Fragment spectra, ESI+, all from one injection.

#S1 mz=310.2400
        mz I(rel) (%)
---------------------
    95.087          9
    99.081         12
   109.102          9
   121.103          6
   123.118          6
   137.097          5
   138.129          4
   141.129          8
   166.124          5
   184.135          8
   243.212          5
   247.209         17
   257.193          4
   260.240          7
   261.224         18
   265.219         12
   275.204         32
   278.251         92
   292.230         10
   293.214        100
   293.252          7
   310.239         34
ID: Composition C18H32NO3+; not identified further. Eluted at 3.0 min.
Assigned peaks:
m/z 310.239 C18H32NO3+ (precursor)
m/z 293.214 C18H29O3+
m/z 292.230 C18H30NO2+
m/z 275.204 C18H27O2+
m/z 265.219 C17H29O2+
m/z 257.193 C18H25O+
m/z 247.209 C17H27O+
m/z 184.135 C10H18NO2+
m/z 166.124 C10H16NO+
m/z 141.129 C9H17O+
m/z 137.097 C9H13O+
m/z 123.118 C9H15+
m/z 121.103 C9H13+
m/z 109.102 C8H13+
m/z 99.081 C6H11O+
m/z 95.087 C7H11+

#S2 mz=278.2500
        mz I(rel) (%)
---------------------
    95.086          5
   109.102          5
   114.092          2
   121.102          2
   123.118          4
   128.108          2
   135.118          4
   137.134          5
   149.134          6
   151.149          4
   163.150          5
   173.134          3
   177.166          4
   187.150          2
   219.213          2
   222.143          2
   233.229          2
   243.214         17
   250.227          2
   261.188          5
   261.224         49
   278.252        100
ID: Composition C18H32NO+; not identified further. Eluted at 0.8 min.
Assigned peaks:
m/z 278.252 C18H32NO+ (precursor)
m/z 261.224 C18H29O+
m/z 243.214 C18H27+
m/z 233.229 C17H29+
m/z 219.213 C16H27+
m/z 177.166 C13H21+
m/z 163.150 C12H19+
m/z 151.149 C11H19+
m/z 149.134 C11H17+
m/z 137.134 C10H17+
m/z 135.118 C10H15+
m/z 128.108 C7H14NO+
m/z 123.118 C9H15+
m/z 114.092 C6H12NO+
m/z 109.102 C8H13+
m/z 95.086 C7H11+

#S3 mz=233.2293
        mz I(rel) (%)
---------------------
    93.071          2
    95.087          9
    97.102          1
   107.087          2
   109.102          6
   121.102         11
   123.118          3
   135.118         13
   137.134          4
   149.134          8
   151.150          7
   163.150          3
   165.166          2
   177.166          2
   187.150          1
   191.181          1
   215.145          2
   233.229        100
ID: Composition C17H29+; not identified further. Eluted at 9.4 min.
Assigned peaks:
m/z 233.229 C17H29+ (precursor)
m/z 191.181 C14H23+
m/z 177.166 C13H21+
m/z 165.166 C12H21+
m/z 163.150 C12H19+
m/z 151.150 C11H19+
m/z 149.134 C11H17+
m/z 137.134 C10H17+
m/z 135.118 C10H15+
m/z 123.118 C9H15+
m/z 121.102 C9H13+
m/z 109.102 C8H13+
m/z 107.087 C8H11+
m/z 97.102 C7H13+
m/z 95.087 C7H11+
m/z 93.071 C7H9+

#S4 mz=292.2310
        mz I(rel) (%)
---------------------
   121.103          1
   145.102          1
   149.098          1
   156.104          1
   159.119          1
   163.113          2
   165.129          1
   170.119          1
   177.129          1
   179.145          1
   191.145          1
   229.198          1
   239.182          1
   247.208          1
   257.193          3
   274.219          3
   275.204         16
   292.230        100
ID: Composition C18H30NO2+; not identified further. Eluted at 3.7 min.
Assigned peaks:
m/z 292.230 C18H30NO2+ (precursor)
m/z 275.204 C18H27O2+
m/z 274.219 C18H28NO+
m/z 257.193 C18H25O+
m/z 247.208 C17H27O+
m/z 239.182 C18H23+
m/z 229.198 C17H25+
m/z 191.145 C13H19O+
m/z 179.145 C12H19O+
m/z 177.129 C12H17O+
m/z 170.119 C9H16NO2+
m/z 165.129 C11H17O+
m/z 163.113 C11H15O+
m/z 159.119 C12H15+
m/z 156.104 C8H14NO2+
m/z 149.098 C10H13O+

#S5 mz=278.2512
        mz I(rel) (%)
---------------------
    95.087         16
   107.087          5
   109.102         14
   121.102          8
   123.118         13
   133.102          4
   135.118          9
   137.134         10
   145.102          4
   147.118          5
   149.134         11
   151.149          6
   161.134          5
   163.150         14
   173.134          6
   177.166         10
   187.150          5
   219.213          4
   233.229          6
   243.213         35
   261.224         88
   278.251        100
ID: Composition C18H32NO+; not identified further. Eluted at 7.1 min.
Assigned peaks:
m/z 278.251 C18H32NO+ (precursor)
m/z 261.224 C18H29O+
m/z 243.213 C18H27+
m/z 233.229 C17H29+
m/z 219.213 C16H27+
m/z 177.166 C13H21+
m/z 163.150 C12H19+
m/z 161.134 C12H17+
m/z 151.149 C11H19+
m/z 149.134 C11H17+
m/z 147.118 C11H15+
m/z 145.102 C11H13+
m/z 137.134 C10H17+
m/z 135.118 C10H15+
m/z 133.102 C10H13+
m/z 123.118 C9H15+
m/z 121.102 C9H13+
m/z 109.102 C8H13+
m/z 107.087 C8H11+
m/z 95.087 C7H11+

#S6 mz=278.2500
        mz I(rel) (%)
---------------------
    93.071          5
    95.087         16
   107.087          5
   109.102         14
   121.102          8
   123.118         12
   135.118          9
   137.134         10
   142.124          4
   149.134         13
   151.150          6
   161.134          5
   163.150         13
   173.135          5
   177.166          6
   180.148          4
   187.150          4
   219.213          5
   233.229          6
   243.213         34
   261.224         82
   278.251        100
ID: Composition C18H32NO+; not identified further. Eluted at 5.9 min.
Assigned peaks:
m/z 278.251 C18H32NO+ (precursor)
m/z 261.224 C18H29O+
m/z 243.213 C18H27+
m/z 233.229 C17H29+
m/z 219.213 C16H27+
m/z 177.166 C13H21+
m/z 163.150 C12H19+
m/z 161.134 C12H17+
m/z 151.150 C11H19+
m/z 149.134 C11H17+
m/z 142.124 C8H16NO+
m/z 137.134 C10H17+
m/z 135.118 C10H15+
m/z 123.118 C9H15+
m/z 121.102 C9H13+
m/z 109.102 C8H13+
m/z 107.087 C8H11+
m/z 95.087 C7H11+
m/z 93.071 C7H9+

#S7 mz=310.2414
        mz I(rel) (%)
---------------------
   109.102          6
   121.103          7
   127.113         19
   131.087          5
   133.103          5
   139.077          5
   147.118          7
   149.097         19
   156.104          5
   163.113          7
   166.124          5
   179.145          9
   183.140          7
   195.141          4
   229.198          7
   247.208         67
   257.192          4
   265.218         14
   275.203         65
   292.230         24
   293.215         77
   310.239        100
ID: Composition C18H32NO3+; not identified further. Eluted at 7.6 min.
Assigned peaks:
m/z 310.239 C18H32NO3+ (precursor)
m/z 293.215 C18H29O3+
m/z 292.230 C18H30NO2+
m/z 275.203 C18H27O2+
m/z 265.218 C17H29O2+
m/z 257.192 C18H25O+
m/z 247.208 C17H27O+
m/z 229.198 C17H25+
m/z 195.141 C12H19O2+
m/z 183.140 C11H19O2+
m/z 179.145 C12H19O+
m/z 166.124 C10H16NO+
m/z 163.113 C11H15O+
m/z 156.104 C8H14NO2+
m/z 149.097 C10H13O+
m/z 147.118 C11H15+
m/z 139.077 C8H11O2+
m/z 133.103 C10H13+
m/z 131.087 C10H11+
m/z 127.113 C8H15O+
m/z 121.103 C9H13+
m/z 109.102 C8H13+

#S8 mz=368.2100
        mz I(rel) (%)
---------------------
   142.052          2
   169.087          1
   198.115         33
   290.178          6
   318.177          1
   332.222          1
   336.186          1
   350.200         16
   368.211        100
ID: C19H30NO6+; most likely C19H29NO6 as [M+H]+. No structure assigned. Eluted at 0.7 min.
Assigned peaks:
m/z 368.211 C19H30NO6+ (precursor)
m/z 350.200 C19H28NO5+
m/z 318.177 C18H24NO4+
m/z 290.178 C17H24NO3+
m/z 198.115 C10H16NO3+
m/z 142.052 C6H8NO3+

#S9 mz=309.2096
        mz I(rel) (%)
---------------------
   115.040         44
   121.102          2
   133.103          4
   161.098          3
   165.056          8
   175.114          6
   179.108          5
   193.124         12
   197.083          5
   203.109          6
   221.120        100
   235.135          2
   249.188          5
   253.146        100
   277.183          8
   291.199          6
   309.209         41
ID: C18H29O4+; most likely C18H28O4 as [M+H]+. No structure assigned. Eluted at 9.1 min.
Assigned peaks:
m/z 309.209 C18H29O4+ (precursor)
m/z 291.199 C18H27O3+
m/z 277.183 C17H25O3+
m/z 253.146 C14H21O4+
m/z 249.188 C16H25O2+
m/z 221.120 C13H17O3+
m/z 197.083 C10H13O4+
m/z 193.124 C12H17O2+
m/z 179.108 C11H15O2+
m/z 175.114 C12H15O+
m/z 165.056 C9H9O3+
m/z 115.040 C5H7O3+

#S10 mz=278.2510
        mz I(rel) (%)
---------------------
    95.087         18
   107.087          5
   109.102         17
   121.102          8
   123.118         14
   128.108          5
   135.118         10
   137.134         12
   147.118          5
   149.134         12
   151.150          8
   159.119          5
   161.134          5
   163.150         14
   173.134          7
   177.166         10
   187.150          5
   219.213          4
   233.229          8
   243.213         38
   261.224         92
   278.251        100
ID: Composition C18H32NO+; not identified further. Eluted at 9.9 min.
Assigned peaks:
m/z 278.251 C18H32NO+ (precursor)
m/z 261.224 C18H29O+
m/z 243.213 C18H27+
m/z 233.229 C17H29+
m/z 219.213 C16H27+
m/z 177.166 C13H21+
m/z 163.150 C12H19+
m/z 161.134 C12H17+
m/z 151.150 C11H19+
m/z 149.134 C11H17+
m/z 147.118 C11H15+
m/z 137.134 C10H17+
m/z 135.118 C10H15+
m/z 128.108 C7H14NO+
m/z 123.118 C9H15+
m/z 121.102 C9H13+
m/z 109.102 C8H13+
m/z 107.087 C8H11+
m/z 95.087 C7H11+

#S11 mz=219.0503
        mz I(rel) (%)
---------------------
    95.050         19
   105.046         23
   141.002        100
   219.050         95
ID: C12H11O2S+; most likely C12H10O2S as [M+H]+. No structure assigned. Likely class: Benzene and substituted derivatives. Eluted at 2.9 min.
Chance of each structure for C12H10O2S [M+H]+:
Diphenylsulfone, O=S(=O)(c1ccccc1)c1ccccc1: 0.44
not listed: 0.56
Assigned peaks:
m/z 219.050 C12H11O2S+ (precursor)
m/z 141.002 C6H5O2S+
m/z 95.050 C6H7O+

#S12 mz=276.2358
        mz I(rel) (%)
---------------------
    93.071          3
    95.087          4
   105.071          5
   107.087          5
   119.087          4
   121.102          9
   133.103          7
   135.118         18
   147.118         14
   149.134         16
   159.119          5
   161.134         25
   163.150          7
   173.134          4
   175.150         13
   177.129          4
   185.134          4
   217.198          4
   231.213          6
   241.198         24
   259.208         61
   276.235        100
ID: Composition C18H30NO+; not identified further. Eluted at 2.7 min.
Assigned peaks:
m/z 276.235 C18H30NO+ (precursor)
m/z 259.208 C18H27O+
m/z 241.198 C18H25+
m/z 231.213 C17H27+
m/z 217.198 C16H25+
m/z 177.129 C12H17O+
m/z 175.150 C13H19+
m/z 173.134 C13H17+
m/z 163.150 C12H19+
m/z 161.134 C12H17+
m/z 159.119 C12H15+
m/z 149.134 C11H17+
m/z 147.118 C11H15+
m/z 135.118 C10H15+
m/z 133.103 C10H13+
m/z 121.102 C9H13+
m/z 119.087 C9H11+
m/z 107.087 C8H11+
m/z 105.071 C8H9+
m/z 95.087 C7H11+
m/z 93.071 C7H9+

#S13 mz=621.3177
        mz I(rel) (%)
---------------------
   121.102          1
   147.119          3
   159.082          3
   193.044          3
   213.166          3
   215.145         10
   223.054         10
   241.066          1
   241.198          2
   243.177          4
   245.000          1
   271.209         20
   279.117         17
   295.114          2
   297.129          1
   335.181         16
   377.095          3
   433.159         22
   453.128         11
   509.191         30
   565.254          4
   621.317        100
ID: C33H51O7P2+; most likely C33H50O7P2 as [M+H]+. No structure assigned. Eluted at 8.0 min.
Chance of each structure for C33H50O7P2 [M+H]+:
CC(C)(C)c1ccc(OP2OCC3(CO2)COP(=O)(Oc2ccc(C(C)(C)C)cc2C(C)(C)C)OC3)c(C(C)(C)C)c1: 0.30
CC(C)(C)c1ccc(OP2(=O)OCC3(CO2)COP(=O)(c2ccc(C(C)(C)C)cc2C(C)(C)C)OC3)c(C(C)(C)C)c1 (in silico): 0.04
not listed: 0.66
Assigned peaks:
m/z 621.317 C33H51O7P2+ (precursor)
m/z 565.254 C29H43O7P2+
m/z 509.191 C25H35O7P2+
m/z 453.128 C21H27O7P2+
m/z 433.159 C19H31O7P2+
m/z 377.095 C15H23O7P2+
m/z 271.209 C19H27O+
m/z 243.177 C17H23O+
m/z 241.198 C18H25+
m/z 215.145 C15H19O+
m/z 213.166 C16H21+
m/z 159.082 C11H11O+
m/z 147.119 C11H15+

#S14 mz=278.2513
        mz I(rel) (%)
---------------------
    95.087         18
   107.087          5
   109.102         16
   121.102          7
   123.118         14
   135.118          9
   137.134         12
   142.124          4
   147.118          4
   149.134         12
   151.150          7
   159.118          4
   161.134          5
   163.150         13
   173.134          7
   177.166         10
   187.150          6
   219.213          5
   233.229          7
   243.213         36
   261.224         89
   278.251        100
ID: Composition C18H32NO+; not identified further. Eluted at 8.2 min.
Assigned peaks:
m/z 278.251 C18H32NO+ (precursor)
m/z 261.224 C18H29O+
m/z 243.213 C18H27+
m/z 233.229 C17H29+
m/z 219.213 C16H27+
m/z 177.166 C13H21+
m/z 163.150 C12H19+
m/z 161.134 C12H17+
m/z 151.150 C11H19+
m/z 149.134 C11H17+
m/z 147.118 C11H15+
m/z 142.124 C8H16NO+
m/z 137.134 C10H17+
m/z 135.118 C10H15+
m/z 123.118 C9H15+
m/z 121.102 C9H13+
m/z 109.102 C8H13+
m/z 107.087 C8H11+
m/z 95.087 C7H11+

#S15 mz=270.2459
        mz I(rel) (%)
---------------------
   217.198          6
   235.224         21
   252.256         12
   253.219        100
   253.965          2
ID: Composition C16H32NO2+; not identified further. Eluted at 6.2 min.
Assigned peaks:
m/z 253.219 C16H29O2+
m/z 217.198 C16H25+

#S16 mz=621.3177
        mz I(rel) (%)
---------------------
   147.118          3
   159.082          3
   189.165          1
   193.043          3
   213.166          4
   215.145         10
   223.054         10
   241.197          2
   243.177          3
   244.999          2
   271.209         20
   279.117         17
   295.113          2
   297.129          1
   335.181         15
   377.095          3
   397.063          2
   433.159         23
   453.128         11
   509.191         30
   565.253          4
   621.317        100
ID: C33H51O7P2+; most likely C33H50O7P2 as [M+H]+. No structure assigned. Likely class: Benzene and substituted derivatives. Eluted at 10.4 min.
Chance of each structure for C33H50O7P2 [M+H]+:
CC(C)(C)c1ccc(OP2OCC3(CO2)COP(=O)(Oc2ccc(C(C)(C)C)cc2C(C)(C)C)OC3)c(C(C)(C)C)c1: 0.30
CC(C)(C)c1ccc(OP2(=O)OCC3(CO2)COP(=O)(c2ccc(C(C)(C)C)cc2C(C)(C)C)OC3)c(C(C)(C)C)c1 (in silico): 0.04
not listed: 0.66
Assigned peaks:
m/z 621.317 C33H51O7P2+ (precursor)
m/z 565.253 C29H43O7P2+
m/z 509.191 C25H35O7P2+
m/z 453.128 C21H27O7P2+
m/z 433.159 C19H31O7P2+
m/z 397.063 C17H19O7P2+
m/z 377.095 C15H23O7P2+
m/z 271.209 C19H27O+
m/z 244.999 C5H11O7P2+
m/z 243.177 C17H23O+
m/z 241.197 C18H25+
m/z 215.145 C15H19O+
m/z 213.166 C16H21+
m/z 189.165 C14H21+
m/z 159.082 C11H11O+
m/z 147.118 C11H15+

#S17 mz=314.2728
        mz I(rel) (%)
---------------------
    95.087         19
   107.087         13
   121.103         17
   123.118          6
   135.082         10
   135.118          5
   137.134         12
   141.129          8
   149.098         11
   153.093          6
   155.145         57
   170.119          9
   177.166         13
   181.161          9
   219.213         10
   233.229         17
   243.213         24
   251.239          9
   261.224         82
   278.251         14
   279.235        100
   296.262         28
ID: Composition C18H36NO3+; not identified further. Eluted at 6.7 min.
Assigned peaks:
m/z 296.262 C18H34NO2+
m/z 279.235 C18H31O2+
m/z 278.251 C18H32NO+
m/z 261.224 C18H29O+
m/z 251.239 C17H31O+
m/z 243.213 C18H27+
m/z 233.229 C17H29+
m/z 219.213 C16H27+
m/z 181.161 C12H21O+
m/z 170.119 C9H16NO2+
m/z 155.145 C10H19O+
m/z 153.093 C9H13O2+
m/z 149.098 C10H13O+
m/z 141.129 C9H17O+
m/z 137.134 C10H17+
m/z 135.118 C10H15+
m/z 135.082 C9H11O+
m/z 123.118 C9H15+
m/z 121.103 C9H13+
m/z 107.087 C8H11+
m/z 95.087 C7H11+

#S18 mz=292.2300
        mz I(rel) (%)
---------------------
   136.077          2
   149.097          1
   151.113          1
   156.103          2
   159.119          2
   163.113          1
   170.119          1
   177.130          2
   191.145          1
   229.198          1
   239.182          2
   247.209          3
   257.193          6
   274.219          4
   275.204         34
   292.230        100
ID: Composition C18H30NO2+; not identified further. Eluted at 2.6 min.
Assigned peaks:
m/z 292.230 C18H30NO2+ (precursor)
m/z 275.204 C18H27O2+
m/z 274.219 C18H28NO+
m/z 257.193 C18H25O+
m/z 247.209 C17H27O+
m/z 239.182 C18H23+
m/z 177.130 C12H17O+
m/z 159.119 C12H15+
m/z 156.103 C8H14NO2+
m/z 136.077 C8H10NO+

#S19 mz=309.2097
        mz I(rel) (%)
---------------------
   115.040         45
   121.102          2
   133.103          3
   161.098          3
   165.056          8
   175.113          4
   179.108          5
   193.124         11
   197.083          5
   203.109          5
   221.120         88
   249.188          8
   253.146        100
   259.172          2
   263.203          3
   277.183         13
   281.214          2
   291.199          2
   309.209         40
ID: C18H29O4+; most likely C18H28O4 as [M+H]+. No structure assigned. Eluted at 7.9 min.
Assigned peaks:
m/z 309.209 C18H29O4+ (precursor)
m/z 277.183 C17H25O3+
m/z 253.146 C14H21O4+
m/z 249.188 C16H25O2+
m/z 221.120 C13H17O3+
m/z 197.083 C10H13O4+
m/z 193.124 C12H17O2+
m/z 179.108 C11H15O2+
m/z 165.056 C9H9O3+
m/z 115.040 C5H7O3+

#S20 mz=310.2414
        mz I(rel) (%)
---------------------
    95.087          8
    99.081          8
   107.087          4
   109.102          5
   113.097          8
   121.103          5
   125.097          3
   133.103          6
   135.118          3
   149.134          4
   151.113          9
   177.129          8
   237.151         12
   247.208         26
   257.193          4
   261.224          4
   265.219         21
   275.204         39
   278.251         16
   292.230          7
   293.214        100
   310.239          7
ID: Composition C18H32NO3+; not identified further. Eluted at 5.4 min.
Assigned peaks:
m/z 310.239 C18H32NO3+ (precursor)
m/z 293.214 C18H29O3+
m/z 292.230 C18H30NO2+
m/z 275.204 C18H27O2+
m/z 265.219 C17H29O2+
m/z 257.193 C18H25O+
m/z 247.208 C17H27O+
m/z 237.151 C14H21O3+
m/z 177.129 C12H17O+
m/z 151.113 C10H15O+
m/z 133.103 C10H13+
m/z 121.103 C9H13+
m/z 113.097 C7H13O+
m/z 109.102 C8H13+
m/z 107.087 C8H11+
m/z 99.081 C6H11O+
m/z 95.087 C7H11+

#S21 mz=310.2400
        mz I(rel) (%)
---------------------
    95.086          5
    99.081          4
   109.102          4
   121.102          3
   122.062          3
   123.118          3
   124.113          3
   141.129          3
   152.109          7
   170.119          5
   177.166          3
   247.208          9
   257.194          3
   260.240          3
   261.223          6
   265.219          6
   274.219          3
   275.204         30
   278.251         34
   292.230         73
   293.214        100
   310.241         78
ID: Composition C18H32NO3+; not identified further. Eluted at 0.9 min.
Assigned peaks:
m/z 310.241 C18H32NO3+ (precursor)
m/z 293.214 C18H29O3+
m/z 292.230 C18H30NO2+
m/z 275.204 C18H27O2+
m/z 265.219 C17H29O2+
m/z 247.208 C17H27O+
m/z 170.119 C9H16NO2+
m/z 152.109 C9H14NO+
m/z 109.102 C8H13+
m/z 99.081 C6H11O+
m/z 95.086 C7H11+

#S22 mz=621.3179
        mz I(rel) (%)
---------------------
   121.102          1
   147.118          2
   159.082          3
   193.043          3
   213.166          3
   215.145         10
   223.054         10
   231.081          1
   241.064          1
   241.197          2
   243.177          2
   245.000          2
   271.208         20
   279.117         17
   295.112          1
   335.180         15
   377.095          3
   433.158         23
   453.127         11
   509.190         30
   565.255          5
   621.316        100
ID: C33H51O7P2+; most likely C33H50O7P2 as [M+H]+. No structure assigned. Likely class: Benzene and substituted derivatives. Eluted at 5.9 min.
Chance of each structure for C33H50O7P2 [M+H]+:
CC(C)(C)c1ccc(OP2OCC3(CO2)COP(=O)(Oc2ccc(C(C)(C)C)cc2C(C)(C)C)OC3)c(C(C)(C)C)c1: 0.30
CC(C)(C)c1ccc(OP2(=O)OCC3(CO2)COP(=O)(c2ccc(C(C)(C)C)cc2C(C)(C)C)OC3)c(C(C)(C)C)c1 (in silico): 0.04
not listed: 0.66
Assigned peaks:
m/z 621.316 C33H51O7P2+ (precursor)
m/z 565.255 C29H43O7P2+
m/z 509.190 C25H35O7P2+
m/z 453.127 C21H27O7P2+
m/z 433.158 C19H31O7P2+
m/z 377.095 C15H23O7P2+
m/z 271.208 C19H27O+
m/z 243.177 C17H23O+
m/z 241.197 C18H25+
m/z 215.145 C15H19O+
m/z 213.166 C16H21+
m/z 159.082 C11H11O+
m/z 147.118 C11H15+
m/z 121.102 C9H13+

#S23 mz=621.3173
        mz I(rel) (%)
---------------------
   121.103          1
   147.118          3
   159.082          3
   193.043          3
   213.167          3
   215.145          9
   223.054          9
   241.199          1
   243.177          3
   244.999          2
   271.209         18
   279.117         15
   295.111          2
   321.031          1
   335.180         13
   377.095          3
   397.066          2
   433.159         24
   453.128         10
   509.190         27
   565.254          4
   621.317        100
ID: C33H51O7P2+; most likely C33H50O7P2 as [M+H]+. No structure assigned. Likely class: Benzene and substituted derivatives. Eluted at 9.4 min.
Chance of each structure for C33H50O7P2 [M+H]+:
CC(C)(C)c1ccc(OP2OCC3(CO2)COP(=O)(Oc2ccc(C(C)(C)C)cc2C(C)(C)C)OC3)c(C(C)(C)C)c1: 0.30
CC(C)(C)c1ccc(OP2(=O)OCC3(CO2)COP(=O)(c2ccc(C(C)(C)C)cc2C(C)(C)C)OC3)c(C(C)(C)C)c1 (in silico): 0.04
not listed: 0.66
Assigned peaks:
m/z 621.317 C33H51O7P2+ (precursor)
m/z 565.254 C29H43O7P2+
m/z 509.190 C25H35O7P2+
m/z 453.128 C21H27O7P2+
m/z 433.159 C19H31O7P2+
m/z 397.066 C17H19O7P2+
m/z 377.095 C15H23O7P2+
m/z 271.209 C19H27O+
m/z 244.999 C5H11O7P2+
m/z 243.177 C17H23O+
m/z 241.199 C18H25+
m/z 215.145 C15H19O+
m/z 213.167 C16H21+
m/z 159.082 C11H11O+
m/z 147.118 C11H15+
m/z 121.103 C9H13+

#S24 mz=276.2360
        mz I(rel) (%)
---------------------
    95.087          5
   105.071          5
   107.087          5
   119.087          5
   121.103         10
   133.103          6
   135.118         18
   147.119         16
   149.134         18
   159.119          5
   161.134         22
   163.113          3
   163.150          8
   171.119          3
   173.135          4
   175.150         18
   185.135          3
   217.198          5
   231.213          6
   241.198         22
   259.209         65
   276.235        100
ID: Composition C18H30NO+; not identified further. Eluted at 3.9 min.
Assigned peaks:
m/z 276.235 C18H30NO+ (precursor)
m/z 259.209 C18H27O+
m/z 241.198 C18H25+
m/z 231.213 C17H27+
m/z 217.198 C16H25+
m/z 175.150 C13H19+
m/z 173.135 C13H17+
m/z 163.150 C12H19+
m/z 163.113 C11H15O+
m/z 161.134 C12H17+
m/z 159.119 C12H15+
m/z 149.134 C11H17+
m/z 147.119 C11H15+
m/z 135.118 C10H15+
m/z 133.103 C10H13+
m/z 121.103 C9H13+
m/z 119.087 C9H11+
m/z 107.087 C8H11+
m/z 105.071 C8H9+
m/z 95.087 C7H11+

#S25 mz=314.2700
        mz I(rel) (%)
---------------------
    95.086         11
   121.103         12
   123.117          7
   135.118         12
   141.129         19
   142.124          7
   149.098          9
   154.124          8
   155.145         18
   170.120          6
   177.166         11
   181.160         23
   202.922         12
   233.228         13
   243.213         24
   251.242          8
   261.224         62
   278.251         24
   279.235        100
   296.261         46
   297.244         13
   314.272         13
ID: Composition C18H36NO3+; not identified further. Eluted at 0.6 min.
Assigned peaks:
m/z 314.272 C18H36NO3+ (precursor)
m/z 297.244 C18H33O3+
m/z 296.261 C18H34NO2+
m/z 279.235 C18H31O2+
m/z 278.251 C18H32NO+
m/z 261.224 C18H29O+
m/z 251.242 C17H31O+
m/z 243.213 C18H27+
m/z 233.228 C17H29+
m/z 181.160 C12H21O+
m/z 170.120 C9H16NO2+
m/z 155.145 C10H19O+
m/z 154.124 C9H16NO+
m/z 149.098 C10H13O+
m/z 141.129 C9H17O+
m/z 135.118 C10H15+
m/z 123.117 C9H15+
m/z 121.103 C9H13+
m/z 95.086 C7H11+

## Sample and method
Sample origin: Mus musculus
Acquired on: LTQ Orbitrap Velos
Preparation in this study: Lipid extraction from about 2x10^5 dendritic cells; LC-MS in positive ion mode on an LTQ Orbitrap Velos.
Treatment: untreated
Material: dendritic cells
Time: 0 h
Method: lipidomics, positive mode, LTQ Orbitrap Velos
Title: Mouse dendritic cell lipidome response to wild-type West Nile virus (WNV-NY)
